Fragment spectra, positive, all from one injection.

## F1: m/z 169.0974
57.0340, 8 C3H5O+
70.0656, 26 C4H8N+ (loss of C4H5NO2)
81.0701, 13 C6H9+ (loss of C2H4N2O2)
85.0647, 5 C5H9O+ (loss of C3H4N2O)
86.0968, 7 C5H12N+ (loss of C3HNO2)
96.0810, 4
109.0651, 53 C7H9O+ (loss of CH4N2O)
111.0440, 19 C6H7O2+ (loss of C2H6N2)
113.0712, 98 C5H9N2O+ (loss of C3H4O)
123.0809, 18
124.0760, 21 C7H10NO+ (loss of CH3NO)
126.1241, 4
127.0752, 8 C7H11O2+ (loss of CH2N2)
128.0713, 7 C6H10NO2+ (loss of C2H3N)
137.0711, 13 C7H9N2O+ (loss of CH4O)
151.0755, 9
151.0873, 12 C8H11N2O+ (loss of H2O)
151.1231, 5
152.0703, 6 C8H10NO2+ (loss of NH3)
152.1078, 5
161.0961, 3
169.0977, 100 precursor
What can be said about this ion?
The ion is C8H13N2O2+. Elutes at 69 s.

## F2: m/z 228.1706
70.0655, 11 C4H8N+
72.0811, 56 C4H10N+
84.0810, 10 C5H10N+
86.0966, 100 C5H12N+
87.0998, 4
100.0394, 5
100.0757, 4
115.0867, 4 C5H11N2O+
116.0707, 17 C5H10NO2+
116.0902, 5
131.1182, 7 C6H15N2O+ (loss of C5H7NO)
168.1028, 3
199.1450, 4
Identity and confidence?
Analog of Leucylproline (CC(C)CC(N)C(=O)N1CCCC1C(=O)O); mass difference -0.9840, +HN -O. So [M+H]+ of C11H21N3O2. The link is tentative. Elutes at 67 s.

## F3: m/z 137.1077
53.9850, 1
67.0544, 2 C5H7+ (loss of C3H6N2)
93.0703, 1 C7H9+ (loss of CH4N2)
94.0286, 2
94.0652, 5 C6H8N+ (loss of C2H5N)
95.0604, 11 C5H7N2+ (loss of C3H6)
96.0810, 3 C6H10N+ (loss of C2H3N)
109.0763, 4 C6H9N2+ (loss of C2H4)
110.0602, 2
116.9767, 2
120.0811, 4 C8H10N+ (loss of NH3)
131.1031, 1
137.1077, 100 precursor
What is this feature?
The ion is C8H13N2+. May be an in-source fragment. Elutes at 61 s.

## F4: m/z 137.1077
68.0499, 2 C4H6N+ (loss of C4H7N)
80.0497, 2 C5H6N+ (loss of C3H7N)
81.0452, 1 C4H5N2+ (loss of C4H8)
91.0543, 1 C7H7+ (loss of CH6N2)
94.0652, 1 C6H8N+ (loss of C2H5N)
95.0605, 7 C5H7N2+ (loss of C3H6)
96.0808, 4 C6H10N+ (loss of C2H3N)
108.0450, 1
108.0685, 1 C6H8N2+•
108.0810, 1 C7H10N+ (loss of CH3N)
109.0765, 2 C6H9N2+ (loss of C2H4)
110.0601, 2
118.0653, 1
122.0835, 1 C7H10N2+•
133.9653, 1
137.1077, 100 precursor
Identity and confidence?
The ion is C8H13N2+. Elutes at 70 s.

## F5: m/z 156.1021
70.0655, 8 C4H8N+ (loss of C4H6O2)
72.0811, 6 C4H10N+ (loss of C4H4O2)
86.0602, 5 C4H8NO+ (loss of C4H6O)
93.0696, 2 C7H9+ (loss of CH5NO2)
95.0859, 4 C7H11+ (loss of CH3NO2)
96.0445, 2 C5H6NO+ (loss of C3H8O)
96.0807, 3 C6H10N+ (loss of C2H4O2)
97.0649, 7 C6H9O+ (loss of C2H5NO)
98.0601, 9 C5H8NO+ (loss of C3H6O)
98.0964, 3 C6H12N+ (loss of C2H2O2)
99.0443, 5 C5H7O2+ (loss of C3H7N)
99.0915, 4
111.0807, 4 C7H11O+ (loss of CH3NO)
112.0758, 5 C6H10NO+ (loss of C2H4O)
113.1070, 3
114.0917, 6 C6H12NO+ (loss of C2H2O)
124.0761, 15 C7H10NO+ (loss of CH4O)
125.0715, 4
128.1076, 3 C7H14NO+ (loss of CO)
138.0917, 22 C8H12NO+ (loss of H2O)
139.1115, 3
156.1022, 100 precursor
Identity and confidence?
The ion is C8H14NO2+. Elutes at 70 s.

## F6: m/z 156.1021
57.9635, 2
70.0654, 6 C4H8N+ (loss of C4H6O2)
72.0812, 4 C4H10N+ (loss of C4H4O2)
93.1129, 2
95.0856, 3 C7H11+ (loss of CH3NO2)
96.0807, 3 C6H10N+ (loss of C2H4O2)
97.0649, 9 C6H9O+ (loss of C2H5NO)
98.0603, 17 C5H8NO+ (loss of C3H6O)
99.0441, 3 C5H7O2+ (loss of C3H7N)
105.0724, 2
106.9922, 4
107.8456, 2
111.0803, 3 C7H11O+ (loss of CH3NO)
112.0760, 7 C6H10NO+ (loss of C2H4O)
115.0874, 3
125.0029, 3
125.0713, 9
138.0916, 9 C8H12NO+ (loss of H2O)
139.0755, 4 C8H11O2+ (loss of NH3)
139.0951, 2
140.1077, 3
156.1022, 100 precursor
Identity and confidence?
The ion is C8H14NO2+. Elutes at 67 s.

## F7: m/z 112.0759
55.0548, 6 C4H7+ (loss of C2H3NO)
57.0704, 8 C4H9+ (loss of C2HNO)
58.0293, 16 C2H4NO+ (loss of C4H6)
69.0702, 8 C5H9+ (loss of HNCO)
70.0656, 54 C4H8N+ (loss of C2H2O)
72.0811, 9
72.9376, 5
83.0494, 100 C5H7O+ (loss of CH3N)
96.0809, 5
Identity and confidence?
The ion is C6H10NO+. Elutes at 74 s.
Possible structures (probability): 11% 3-methyl-N-methylidenebut-2-enamide, C=NC(=O)C=C(C)C as [M+H]+ | 4% N-(hydroxymethyl)-3-methylbut-2-enamide, CC(C)=CC(=O)NCO as [M+H-H2O]+ | 85% not listed

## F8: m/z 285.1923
70.0655, 40 C4H8N+
72.0811, 6 C4H10N+
75.0555, 5 C2H7N2O+
86.0601, 3
86.0965, 20 C5H12N+
89.0596, 4
98.0602, 4
115.0868, 100 C5H11N2O+
116.0708, 8 C5H10NO2+
124.0760, 4
127.0872, 15 C6H11N2O+
129.1024, 6 C6H13N2O+
138.0554, 3
143.1182, 50 C7H15N2O+
155.0816, 9 C7H11N2O2+
166.0862, 5 C9H12NO2+
171.1135, 6 C8H15N2O2+
173.0923, 9 C7H13N2O3+
223.1070, 3
229.1553, 3
Annotation?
Ion formula probably C13H25N4O3+. Elutes at 63 s.

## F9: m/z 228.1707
69.0340, 10 C4H5O+
70.0655, 100 C4H8N+
72.0812, 30 C4H10N+
86.0965, 58 C5H12N+
98.0604, 13 C5H8NO+
112.0764, 16 C6H10NO+
115.0868, 37 C5H11N2O+
116.0707, 37 C5H10NO2+
126.0922, 8 C7H12NO+
127.0867, 39 C6H11N2O+
138.0920, 7 C8H12NO+ (loss of C3H10N2O)
140.0713, 10 C7H10NO2+ (loss of C4H12N2)
149.0604, 10
154.0870, 14 C8H12NO2+ (loss of C3H10N2)
155.0821, 16 C7H11N2O2+ (loss of C4H11N)
165.1022, 32 C9H13N2O+ (loss of C2H9NO)
166.0872, 8
171.1491, 28 C9H19N2O+ (loss of C2H3NO)
183.1134, 40 C9H15N2O2+ (loss of C2H7N)
183.1491, 28 C10H19N2O+ (loss of CH3NO)
196.1088, 18
211.1451, 16 C11H19N2O2+ (loss of NH3)
Which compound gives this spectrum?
Ion formula probably C11H22N3O2+. Elutes at 63 s.

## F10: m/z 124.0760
76.8942, 2
79.0544, 4 C6H7+ (loss of CH3NO)
82.0654, 4 C5H8N+ (loss of C2H2O)
82.9893, 2
95.0863, 3
96.0445, 25 C5H6NO+ (loss of C2H4)
96.0808, 9 C6H10N+ (loss of CO)
109.0527, 4 C6H7NO+•
124.0761, 100 precursor
Identity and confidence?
The ion is C7H10NO+. Elutes at 64 s.

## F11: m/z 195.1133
70.0655, 20 C4H8N+
84.0811, 9 C5H10N+
94.0289, 14 C5H4NO+
98.0601, 9 C5H8NO+ (loss of C5H7NO)
136.0759, 11 C8H10NO+ (loss of C2H5NO)
137.0710, 17 C7H9N2O+ (loss of C3H6O)
149.0714, 9 C8H9N2O+ (loss of C2H6O)
149.1074, 49 C9H13N2+ (loss of CH2O2)
150.0916, 35 C9H12NO+ (loss of CH3NO)
151.0505, 8 C7H7N2O2+ (loss of C3H8)
151.0864, 9 C8H11N2O+ (loss of C2H4O)
163.0871, 6 C9H11N2O+ (loss of CH4O)
163.1229, 7
164.0703, 6 C9H10NO2+ (loss of CH5N)
167.1188, 6 C9H15N2O+ (loss of CO)
177.0668, 6
177.1023, 26 C10H13N2O+ (loss of H2O)
177.1389, 39
178.0867, 9 C10H12NO2+ (loss of NH3)
178.1229, 12
179.1179, 19
195.1130, 100 precursor
Annotation?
The ion is C10H15N2O2+. Elutes at 61 s.

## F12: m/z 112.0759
67.0546, 9 C5H7+ (loss of CH3NO)
69.0703, 29 C5H9+ (loss of HNCO)
70.0656, 14 C4H8N+ (loss of C2H2O)
72.9447, 1
75.9482, 1
83.0366, 2
83.0686, 1
84.0448, 2 C4H6NO+ (loss of C2H4)
84.0810, 5 C5H10N+ (loss of CO)
94.0652, 3 C6H8N+ (loss of H2O)
95.0494, 11 C6H7O+ (loss of NH3)
112.0760, 100 precursor
Identity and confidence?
The ion is C6H10NO+. Elutes at 73 s.

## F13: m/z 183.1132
68.0498, 6 C4H6N+
69.0338, 64 C4H5O+
70.0655, 26 C4H8N+
72.0811, 100 C4H10N+
84.0444, 10 C4H6NO+ (loss of C5H9NO)
97.9689, 9
98.0603, 8 C5H8NO+ (loss of C4H7NO)
112.0396, 9 C5H6NO2+ (loss of C4H9N)
112.0758, 15 C6H10NO+ (loss of C3H5NO)
113.9640, 49
115.0868, 34 C5H11N2O+ (loss of C4H4O)
123.0805, 8 C8H11O+ (loss of CH4N2O)
124.0760, 18 C7H10NO+ (loss of C2H5NO)
131.9744, 7
137.1077, 27 C8H13N2+ (loss of CH2O2)
138.0916, 21 C8H12NO+ (loss of CH3NO)
141.1026, 16 C7H13N2O+ (loss of C2H2O)
141.9589, 15
159.9693, 7
165.1025, 53 C9H13N2O+ (loss of H2O)
166.0864, 19 C9H12NO2+ (loss of NH3)
183.1137, 32 precursor
Identity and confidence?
The ion is C9H15N2O2+. Elutes at 64 s.

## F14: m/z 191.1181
95.0604, 2 C5H7N2+ (loss of C6H8O)
95.8698, 2
108.0441, 2 C6H6NO+ (loss of C5H9N)
120.0809, 4 C8H10N+ (loss of C3H5NO)
131.0853, 2 C10H11+ (loss of CH4N2O)
133.0754, 2 C8H9N2+ (loss of C3H6O)
134.0962, 2 C9H12N+ (loss of C2H3NO)
135.0552, 3 C7H7N2O+ (loss of C4H8)
146.0959, 4 C10H12N+ (loss of CH3NO)
149.1068, 3 C9H13N2+ (loss of C2H2O)
162.0910, 3 C10H12NO+ (loss of CH3N)
163.1233, 3 C10H15N2+ (loss of CO)
173.0707, 3
173.1071, 4 C11H13N2+ (loss of H2O)
174.0914, 15 C11H12NO+ (loss of NH3)
175.0853, 2
191.1177, 100 precursor
Annotation?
The ion is C11H15N2O+. Elutes at 63 s.

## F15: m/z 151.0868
67.0546, 24 C5H7+ (loss of C3H4N2O)
68.0498, 30 C4H6N+ (loss of C4H5NO)
69.0338, 33 C4H5O+ (loss of C4H6N2)
70.0654, 61 C4H8N+ (loss of C4H3NO)
84.0810, 46 C5H10N+ (loss of C3HNO)
85.0762, 100 C4H9N2+ (loss of C4H2O)
86.0602, 39 C4H8NO+ (loss of C4H3N)
94.0288, 27 C5H4NO+ (loss of C3H7N)
94.0653, 42 C6H8N+ (loss of C2H3NO)
96.0806, 47 C6H10N+ (loss of C2HNO)
108.0809, 37 C7H10N+ (loss of HNCO)
110.0967, 51
111.0558, 45 C5H7N2O+ (loss of C3H4)
111.0805, 45 C7H11O+ (loss of CN2)
111.0919, 76
112.0757, 47 C6H10NO+ (loss of C2HN)
122.0601, 38 C7H8NO+ (loss of CH3N)
124.0760, 27 C7H10NO+ (loss of HCN)
126.0919, 33
135.0918, 36
136.0760, 78
136.0866, 28
Which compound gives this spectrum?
The ion is C8H11N2O+. Elutes at 68 s.

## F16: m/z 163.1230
69.0338, 23
70.0655, 42 C4H8N+ (loss of C6H7N)
82.0652, 27 C5H8N+ (loss of C5H7N)
94.0651, 25 C6H8N+ (loss of C4H7N)
95.0607, 100 C5H7N2+ (loss of C5H8)
96.0809, 22 C6H10N+ (loss of C4H5N)
105.0338, 18
108.0448, 21
108.0808, 26 C7H10N+ (loss of C3H5N)
110.0966, 27 C7H12N+ (loss of C3H3N)
120.0810, 48 C8H10N+ (loss of C2H5N)
122.0964, 19 C8H12N+ (loss of C2H3N)
123.0801, 25
124.0761, 25
134.0968, 41 C9H12N+ (loss of CH3N)
137.0712, 36
138.0918, 66
147.0551, 30
147.0919, 47 C9H11N2+ (loss of CH4)
148.0754, 29
148.1124, 70
149.1083, 22 C9H13N2+ (loss of CH2)
Which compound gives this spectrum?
The ion is C10H15N2+. Elutes at 67 s.

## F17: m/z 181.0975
55.0184, 11 C3H3O+
56.0499, 4 C3H6N+
70.0655, 95 C4H8N+
82.0654, 4 C5H8N+ (loss of C4H5NO2)
84.0445, 14 C4H6NO+ (loss of C5H7NO)
84.0811, 4
96.0449, 6 C5H6NO+ (loss of C4H7NO)
111.0553, 5 C5H7N2O+ (loss of C4H6O)
111.0919, 12 C6H11N2+ (loss of C3H2O2)
112.0395, 13 C5H6NO2+ (loss of C4H7N)
121.0651, 20 C8H9O+ (loss of CH4N2O)
123.0557, 4 C6H7N2O+ (loss of C3H6O)
123.0802, 4
124.0399, 9 C6H6NO2+ (loss of C3H7N)
135.0556, 35 C7H7N2O+ (loss of C2H6O)
136.0760, 7 C8H10NO+ (loss of CH3NO)
153.1026, 100 C8H13N2O+ (loss of CO)
163.0867, 9 C9H11N2O+ (loss of H2O)
163.1228, 7
164.0707, 6 C9H10NO2+ (loss of NH3)
164.1078, 4
181.0976, 62 precursor
What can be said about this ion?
The ion is C9H13N2O2+. Elutes at 65 s.

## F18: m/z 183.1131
55.0184, 7 C3H3O+
69.0339, 45 C4H5O+
70.0655, 23 C4H8N+
72.0811, 100 C4H10N+
73.0844, 7
84.0445, 13 C4H6NO+ (loss of C5H9NO)
84.0808, 4
98.0602, 8 C5H8NO+ (loss of C4H7NO)
101.9500, 6
112.0395, 8 C5H6NO2+ (loss of C4H9N)
112.0759, 22 C6H10NO+ (loss of C3H5NO)
115.0868, 21 C5H11N2O+ (loss of C4H4O)
124.0759, 5 C7H10NO+ (loss of C2H5NO)
127.0869, 5 C6H11N2O+ (loss of C3H4O)
137.1077, 20 C8H13N2+ (loss of CH2O2)
138.0918, 12 C8H12NO+ (loss of CH3NO)
140.0709, 4
141.1026, 11 C7H13N2O+ (loss of C2H2O)
165.1024, 41 C9H13N2O+ (loss of H2O)
166.0866, 12 C9H12NO2+ (loss of NH3)
166.1059, 8
183.1133, 20 precursor
What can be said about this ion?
The ion is C9H15N2O2+. Elutes at 63 s.

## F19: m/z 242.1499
70.0655, 29 C4H8N+
72.0812, 12 C4H10N+
84.0445, 22 C4H6NO+
84.0810, 9 C5H10N+
86.0966, 72 C5H12N+
98.0602, 7 C5H8NO+
112.0758, 5 C6H10NO+
113.0711, 7 C5H9N2O+
115.0866, 9 C5H11N2O+
123.0558, 16 C6H7N2O+
126.0554, 5 C6H8NO2+
126.0917, 6 C7H12NO+
129.0661, 23 C5H9N2O2+
129.1028, 5 C6H13N2O+
138.0917, 5 C8H12NO+
141.0663, 13 C6H9N2O2+
154.0862, 9 C8H12NO2+ (loss of C3H8N2O)
166.0869, 7 C9H12NO2+ (loss of C2H8N2O)
169.1336, 5 C9H17N2O+ (loss of C2H3NO2)
197.1290, 100 C10H17N2O2+ (loss of CH3NO)
198.1333, 7
225.1230, 38 C11H17N2O3+ (loss of NH3)
What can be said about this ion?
C11H20N3O3+; most likely C11H19N3O3 as [M+H]+. No structure assigned. Likely class: Carboxylic acids and derivatives. Elutes at 71 s.
Possible structures for C11H19N3O3 [M+H]+ (probability): 50% CC(C)CC1NC(=O)C(CCC(N)=O)NC1=O | 14% CC(C)CC(NC(=O)C1CCC(=O)N1)C(N)=O | 36% not listed

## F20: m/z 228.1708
70.0656, 28 C4H8N+
84.0810, 8 C5H10N+
86.0602, 4
86.0966, 45 C5H12N+
115.0868, 100 C5H11N2O+
116.0709, 10 C5H10NO2+
126.0918, 5 C7H12NO+
127.0867, 7 C6H11N2O+
149.0602, 3
171.1490, 4
183.1134, 4 C9H15N2O2+ (loss of C2H7N)
183.1498, 9 C10H19N2O+ (loss of CH3NO)
211.1449, 3
228.1721, 4 precursor
What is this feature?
The ion is C11H22N3O2+. Elutes at 68 s.

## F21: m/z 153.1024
55.0184, 20 C3H3O+ (loss of C5H10N2)
56.0500, 6 C3H6N+ (loss of C5H7NO)
58.0656, 5 C3H8N+ (loss of C5H5NO)
67.0548, 7 C5H7+ (loss of C3H6N2O)
70.0655, 14 C4H8N+ (loss of C4H5NO)
82.0653, 9 C5H8N+ (loss of C3H5NO)
84.0812, 24 C5H10N+ (loss of C3H3NO)
93.0702, 6 C7H9+ (loss of CH4N2O)
94.0288, 26 C5H4NO+ (loss of C3H9N)
99.0918, 58 C5H11N2+ (loss of C3H2O)
100.0761, 24 C5H10NO+ (loss of C3H3N)
108.0443, 6 C6H6NO+ (loss of C2H7N)
111.0807, 6 C7H11O+ (loss of CH2N2)
111.0918, 9 C6H11N2+ (loss of C2H2O)
112.0759, 5 C6H10NO+ (loss of C2H3N)
124.0760, 10 C7H10NO+ (loss of CH3N)
125.0717, 8 C6H9N2O+ (loss of C2H4)
125.1075, 7 C7H13N2+ (loss of CO)
126.0912, 8 C7H12NO+ (loss of HCN)
136.0399, 7
136.0764, 7 C8H10NO+ (loss of NH3)
153.1024, 100 precursor
Best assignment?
The ion is C8H13N2O+. Elutes at 62 s.

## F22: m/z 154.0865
55.0185, 13 C3H3O+ (loss of C5H9NO)
58.0658, 6 C3H8N+ (loss of C5H4O2)
68.0499, 9 C4H6N+ (loss of C4H6O2)
70.0658, 29 C4H8N+ (loss of C4H4O2)
82.0655, 8 C5H8N+ (loss of C3H4O2)
84.0809, 100 C5H10N+ (loss of C3H2O2)
94.0289, 54 C5H4NO+ (loss of C3H8O)
94.0655, 9 C6H8N+ (loss of C2H4O2)
99.0917, 59
100.0760, 15 C5H10NO+ (loss of C3H2O)
108.0812, 8 C7H10N+ (loss of CH2O2)
110.0835, 7
111.0558, 11
111.0811, 7 C7H11O+ (loss of HNCO)
111.0922, 8
112.0761, 18 C6H10NO+ (loss of C2H2O)
125.1083, 9
126.0923, 28 C7H12NO+ (loss of CO)
136.0766, 16 C8H10NO+ (loss of H2O)
154.0869, 82 precursor
Identity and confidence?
The ion is C8H12NO2+. Elutes at 63 s.

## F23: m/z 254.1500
70.0655, 100 C4H8N+
72.0811, 23 C4H10N+
84.0810, 16 C5H10N+
86.0967, 12 C5H12N+
98.0602, 21 C5H8NO+
100.0758, 16 C5H10NO+
112.0759, 25 C6H10NO+
115.0871, 40 C5H11N2O+
124.0760, 10 C7H10NO+
126.0553, 12 C6H8NO2+
129.1025, 22 C6H13N2O+
134.0970, 25 C9H12N+
140.0716, 24 C7H10NO2+
143.1183, 44 C7H15N2O+
152.0707, 17 C8H10NO2+
153.1024, 12 C8H13N2O+
165.0662, 9 C8H9N2O2+ (loss of C4H11NO)
209.0927, 39 C10H13N2O3+ (loss of C2H7N)
209.1286, 12 C11H17N2O2+ (loss of CH3NO)
236.1402, 34 C12H18N3O2+ (loss of H2O)
237.1231, 9 C12H17N2O3+ (loss of NH3)
254.1513, 21 precursor
What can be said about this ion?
The ion is C12H20N3O3+. Elutes at 72 s.

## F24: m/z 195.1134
70.0655, 49 C4H8N+
84.0444, 6 C4H6NO+
84.0809, 21 C5H10N+
94.0653, 31 C6H8N+
113.0707, 7 C5H9N2O+ (loss of C5H6O)
122.0602, 6 C7H8NO+ (loss of C3H7NO)
125.0710, 13 C6H9N2O+ (loss of C4H6O)
135.0919, 10 C8H11N2+ (loss of C2H4O2)
136.0760, 24 C8H10NO+ (loss of C2H5NO)
149.0709, 8 C8H9N2O+ (loss of C2H6O)
149.1077, 15 C9H13N2+ (loss of CH2O2)
150.0915, 23 C9H12NO+ (loss of CH3NO)
151.0870, 61 C8H11N2O+ (loss of C2H4O)
153.1025, 10 C8H13N2O+ (loss of C2H2O)
167.1183, 9 C9H15N2O+ (loss of CO)
176.1080, 7
177.1022, 45 C10H13N2O+ (loss of H2O)
177.1388, 8
178.0862, 16 C10H12NO2+ (loss of NH3)
178.1227, 13
179.0819, 12 C9H11N2O2+ (loss of CH4)
195.1132, 100 precursor
What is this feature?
The ion is C10H15N2O2+. Elutes at 72 s.

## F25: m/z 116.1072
55.0549, 1 C4H7+ (loss of C2H7NO)
56.0500, 3 C3H6N+ (loss of C3H8O)
57.0340, 4 C3H5O+ (loss of C3H9N)
57.0704, 14 C4H9+ (loss of C2H5NO)
58.0293, 12 C2H4NO+ (loss of C4H10)
60.0812, 2 C3H10N+ (loss of C3H4O)
61.9657, 1
69.0702, 2 C5H9+ (loss of CH5NO)
70.0655, 2 C4H8N+ (loss of C2H6O)
74.0604, 20 C3H8NO+ (loss of C3H6)
84.0529, 1
85.0651, 2 C5H9O+ (loss of CH5N)
97.0648, 2
98.0967, 2 C6H12N+ (loss of H2O)
107.8988, 1
116.1073, 100 precursor
Annotation?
The ion is C6H14NO+. Elutes at 72 s.

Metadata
Sample origin: Homo sapiens
Mass spectrometer: Q Exactive
Run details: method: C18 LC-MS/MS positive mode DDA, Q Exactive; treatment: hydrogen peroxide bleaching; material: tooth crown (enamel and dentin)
Study: phase 3 300 human teeth samples
Keywords: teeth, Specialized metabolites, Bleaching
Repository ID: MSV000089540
